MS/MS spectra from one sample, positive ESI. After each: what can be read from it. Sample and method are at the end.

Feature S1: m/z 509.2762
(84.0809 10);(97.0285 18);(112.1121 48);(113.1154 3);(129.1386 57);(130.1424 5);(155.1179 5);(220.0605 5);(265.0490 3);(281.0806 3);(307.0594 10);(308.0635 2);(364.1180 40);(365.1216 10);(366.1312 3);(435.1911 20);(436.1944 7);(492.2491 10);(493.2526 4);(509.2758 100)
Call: Ion C28H37N4O5+, likely [M+H]+ of C28H36N4O5; structure open. Elutes at 1.6 min.
Peak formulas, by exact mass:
- 84.0809 C5H10N+
- 97.0285 C5H5O2+
- 112.1121 C7H14N+
- 129.1386 C7H17N2+
- 155.1179 C8H15N2O+
- 220.0605 C11H10NO4+
- 265.0490 C16H9O4+
- 281.0806 C17H13O4+
- 307.0594 C18H11O5+
- 364.1180 C21H18NO5+
- 435.1911 C25H27N2O5+ (loss of C3H10N2)
- 492.2491 C28H34N3O5+ (loss of NH3)
- 509.2758 C28H37N4O5+ precursor

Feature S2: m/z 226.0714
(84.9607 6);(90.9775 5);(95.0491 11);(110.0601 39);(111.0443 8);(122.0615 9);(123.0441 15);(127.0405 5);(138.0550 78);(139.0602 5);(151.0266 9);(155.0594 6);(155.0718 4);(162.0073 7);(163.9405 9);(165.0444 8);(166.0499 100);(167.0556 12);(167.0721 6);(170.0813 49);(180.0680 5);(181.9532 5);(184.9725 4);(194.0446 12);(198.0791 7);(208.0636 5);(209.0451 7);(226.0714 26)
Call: Ion C10H12NO5+, likely [M+H]+ of C10H11NO5; structure open. Elutes at 1.6 min.
Peak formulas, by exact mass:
- 95.0491 C6H7O+
- 110.0601 C6H8NO+
- 111.0443 C6H7O2+
- 123.0441 C7H7O2+
- 138.0550 C7H8NO2+ (loss of C3H4O3)
- 166.0499 C8H8NO3+ (loss of C2H4O2)
- 170.0813 C8H12NO3+ (loss of C2O2)
- 194.0446 C9H8NO4+ (loss of CH4O)
- 209.0451 C10H9O5+ (loss of NH3)
- 226.0714 C10H12NO5+ precursor

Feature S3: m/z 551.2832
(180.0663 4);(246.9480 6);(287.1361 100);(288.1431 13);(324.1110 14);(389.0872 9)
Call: Not annotated. Elutes at 1.7 min.

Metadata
Source: Zea mays with Bacillus subtilis
Instrument: Q-Exactive
Preparation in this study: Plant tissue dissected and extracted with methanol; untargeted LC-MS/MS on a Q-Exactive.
Material: corn plant tissue
Treatment: Bacillus subtilis inoculation
Extract: methanol
Dataset: Corn-Bacillus Interaction V
Accession: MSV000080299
